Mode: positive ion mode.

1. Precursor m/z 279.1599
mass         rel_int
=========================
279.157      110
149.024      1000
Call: Likely formula C16H22O4 ([M+H]+, ion C16H23O4+). Class: Benzene and substituted derivatives. RT 679 s.
Candidates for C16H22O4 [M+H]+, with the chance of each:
- Dibutyl phthalate, CCCCOC(=O)c1ccccc1C(=O)OCCCC, p=30%
- Diisobutyl phthalate, CC(C)COC(=O)c1ccccc1C(=O)OCC(C)C, p=6%
- Octyl hydrogen phthalate, CCCCCCCCOC(=O)c1ccccc1C(=O)O, p=5%
- none of these, p=59%
Assigned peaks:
- 149.024: C8H5O3+
- 279.157: C16H23O4+ precursor

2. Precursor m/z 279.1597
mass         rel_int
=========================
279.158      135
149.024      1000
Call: Likely formula C16H22O4 ([M+H]+, ion C16H23O4+). Class: Benzene and substituted derivatives. RT 728 s.
Candidates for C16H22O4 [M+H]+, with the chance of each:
- Diisobutyl phthalate, CC(C)COC(=O)c1ccccc1C(=O)OCC(C)C, p=21%
- Octyl hydrogen phthalate, CCCCCCCCOC(=O)c1ccccc1C(=O)O, p=6%
- Dibutyl phthalate, CCCCOC(=O)c1ccccc1C(=O)OCCCC, p=6%
- none of these, p=67%
Assigned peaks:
- 149.024: C8H5O3+
- 279.158: C16H23O4+ precursor

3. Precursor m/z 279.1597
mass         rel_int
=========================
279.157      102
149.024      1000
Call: Likely formula C16H22O4 ([M+H]+, ion C16H23O4+). Class: Benzene and substituted derivatives. RT 666 s.
Candidates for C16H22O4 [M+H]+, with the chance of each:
- Dibutyl phthalate, CCCCOC(=O)c1ccccc1C(=O)OCCCC, p=30%
- MEHP, CCCCC(CC)COC(=O)c1ccccc1C(=O)O, p=12%
- Octyl hydrogen phthalate, CCCCCCCCOC(=O)c1ccccc1C(=O)O, p=7%
- Diisobutyl phthalate, CC(C)COC(=O)c1ccccc1C(=O)OCC(C)C, p=7%
- none of these, p=44%
Assigned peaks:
- 149.024: C8H5O3+
- 279.157: C16H23O4+ precursor

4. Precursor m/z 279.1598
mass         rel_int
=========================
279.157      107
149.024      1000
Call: Likely formula C16H22O4 ([M+H]+, ion C16H23O4+). Class: Benzene and substituted derivatives. RT 809 s.
Candidates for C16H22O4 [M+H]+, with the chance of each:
- Diisobutyl phthalate, CC(C)COC(=O)c1ccccc1C(=O)OCC(C)C, p=21%
- Dibutyl phthalate, CCCCOC(=O)c1ccccc1C(=O)OCCCC, p=7%
- Octyl hydrogen phthalate, CCCCCCCCOC(=O)c1ccccc1C(=O)O, p=6%
- none of these, p=66%
Assigned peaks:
- 149.024: C8H5O3+
- 279.157: C16H23O4+ precursor

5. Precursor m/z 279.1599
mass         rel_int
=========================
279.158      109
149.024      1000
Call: Likely formula C16H22O4 ([M+H]+, ion C16H23O4+). Class: Benzene and substituted derivatives. RT 698 s.
Candidates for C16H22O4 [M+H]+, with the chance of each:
- Diisobutyl phthalate, CC(C)COC(=O)c1ccccc1C(=O)OCC(C)C, p=21%
- Octyl hydrogen phthalate, CCCCCCCCOC(=O)c1ccccc1C(=O)O, p=6%
- Dibutyl phthalate, CCCCOC(=O)c1ccccc1C(=O)OCCCC, p=6%
- none of these, p=67%
Assigned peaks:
- 149.024: C8H5O3+
- 279.158: C16H23O4+ precursor

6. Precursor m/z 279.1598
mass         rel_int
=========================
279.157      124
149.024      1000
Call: Likely formula C16H22O4 ([M+H]+, ion C16H23O4+). Class: Benzene and substituted derivatives. RT 735 s.
Candidates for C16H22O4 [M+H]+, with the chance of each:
- Dibutyl phthalate, CCCCOC(=O)c1ccccc1C(=O)OCCCC, p=30%
- MEHP, CCCCC(CC)COC(=O)c1ccccc1C(=O)O, p=12%
- Octyl hydrogen phthalate, CCCCCCCCOC(=O)c1ccccc1C(=O)O, p=7%
- Diisobutyl phthalate, CC(C)COC(=O)c1ccccc1C(=O)OCC(C)C, p=7%
- none of these, p=44%
Assigned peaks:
- 149.024: C8H5O3+
- 279.157: C16H23O4+ precursor

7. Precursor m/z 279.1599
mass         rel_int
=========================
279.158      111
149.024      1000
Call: Likely formula C16H22O4 ([M+H]+, ion C16H23O4+). Class: Benzene and substituted derivatives. RT 777 s.
Candidates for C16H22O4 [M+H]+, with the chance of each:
- Dibutyl phthalate, CCCCOC(=O)c1ccccc1C(=O)OCCCC, p=30%
- Octyl hydrogen phthalate, CCCCCCCCOC(=O)c1ccccc1C(=O)O, p=5%
- Diisobutyl phthalate, CC(C)COC(=O)c1ccccc1C(=O)OCC(C)C, p=4%
- none of these, p=61%
Assigned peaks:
- 149.024: C8H5O3+
- 279.158: C16H23O4+ precursor

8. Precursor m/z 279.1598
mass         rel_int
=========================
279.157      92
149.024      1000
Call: Likely formula C16H22O4 ([M+H]+, ion C16H23O4+). Class: Benzene and substituted derivatives. RT 787 s.
Candidates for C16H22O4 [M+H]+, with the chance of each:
- Diisobutyl phthalate, CC(C)COC(=O)c1ccccc1C(=O)OCC(C)C, p=23%
- Dibutyl phthalate, CCCCOC(=O)c1ccccc1C(=O)OCCCC, p=6%
- Octyl hydrogen phthalate, CCCCCCCCOC(=O)c1ccccc1C(=O)O, p=5%
- none of these, p=66%
Assigned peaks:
- 149.024: C8H5O3+
- 279.157: C16H23O4+ precursor

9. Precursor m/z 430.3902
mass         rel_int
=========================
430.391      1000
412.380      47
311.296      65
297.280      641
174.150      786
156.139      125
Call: Likely formula C25H51NO4 ([M+H]+, ion C25H52NO4+). Class: Fatty Acyls. RT 744 s.
Candidates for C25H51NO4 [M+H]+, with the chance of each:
- CCCCCCCCCCCCCCCC(=O)OC(C)CN(CC(C)O)CC(C)O (in silico), p=17%
- none of these, p=83%
Assigned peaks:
- 156.139: C9H18NO+
- 174.150: C9H20NO2+
- 297.280: C19H37O2+
- 311.296: C20H39O2+
- 412.380: C25H50NO3+ loss of H2O
- 430.391: C25H52NO4+ precursor

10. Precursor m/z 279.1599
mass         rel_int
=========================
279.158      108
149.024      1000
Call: Likely formula C16H22O4 ([M+H]+, ion C16H23O4+). Class: Benzene and substituted derivatives. RT 707 s.
Candidates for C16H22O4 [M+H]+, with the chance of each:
- Dibutyl phthalate, CCCCOC(=O)c1ccccc1C(=O)OCCCC, p=30%
- Diisobutyl phthalate, CC(C)COC(=O)c1ccccc1C(=O)OCC(C)C, p=6%
- Octyl hydrogen phthalate, CCCCCCCCOC(=O)c1ccccc1C(=O)O, p=4%
- none of these, p=60%
Assigned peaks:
- 149.024: C8H5O3+
- 279.158: C16H23O4+ precursor

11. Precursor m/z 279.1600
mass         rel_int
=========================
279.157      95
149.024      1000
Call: Likely formula C16H22O4 ([M+H]+, ion C16H23O4+). Class: Benzene and substituted derivatives. RT 746 s.
Candidates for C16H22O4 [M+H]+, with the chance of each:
- Dibutyl phthalate, CCCCOC(=O)c1ccccc1C(=O)OCCCC, p=30%
- Octyl hydrogen phthalate, CCCCCCCCOC(=O)c1ccccc1C(=O)O, p=6%
- Diisobutyl phthalate, CC(C)COC(=O)c1ccccc1C(=O)OCC(C)C, p=5%
- none of these, p=59%
Assigned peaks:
- 149.024: C8H5O3+
- 279.157: C16H23O4+ precursor

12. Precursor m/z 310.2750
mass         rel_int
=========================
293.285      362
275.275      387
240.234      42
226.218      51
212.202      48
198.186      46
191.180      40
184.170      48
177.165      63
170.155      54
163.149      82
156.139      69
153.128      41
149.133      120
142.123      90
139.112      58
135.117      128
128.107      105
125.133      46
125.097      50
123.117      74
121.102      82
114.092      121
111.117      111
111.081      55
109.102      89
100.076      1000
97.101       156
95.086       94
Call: Ion formula C19H36NO2+; adduct and structure open. RT 682 s.
Assigned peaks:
- 95.086: C7H11+
- 97.101: C7H13+
- 100.076: C5H10NO+
- 109.102: C8H13+
- 111.081: C7H11O+
- 111.117: C8H15+
- 114.092: C6H12NO+
- 121.102: C9H13+
- 123.117: C9H15+
- 125.097: C8H13O+
- 125.133: C9H17+
- 128.107: C7H14NO+
- 135.117: C10H15+
- 139.112: C9H15O+
- 142.123: C8H16NO+
- 149.133: C11H17+
- 153.128: C10H17O+
- 156.139: C9H18NO+
- 163.149: C12H19+
- 170.155: C10H20NO+
- 177.165: C13H21+
- 184.170: C11H22NO+
- 191.180: C14H23+
- 198.186: C12H24NO+
- 212.202: C13H26NO+ loss of C6H10O
- 226.218: C14H28NO+ loss of C5H8O
- 240.234: C15H30NO+ loss of C4H6O

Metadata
Source: Homo sapiens
Mass spectrometer: LTQ Velos ETD
This injection: method: LC-MS/MS lipidomics, positive mode; material: cerebrospinal fluid; clinical group: reference population, no known metabolic disease
Title: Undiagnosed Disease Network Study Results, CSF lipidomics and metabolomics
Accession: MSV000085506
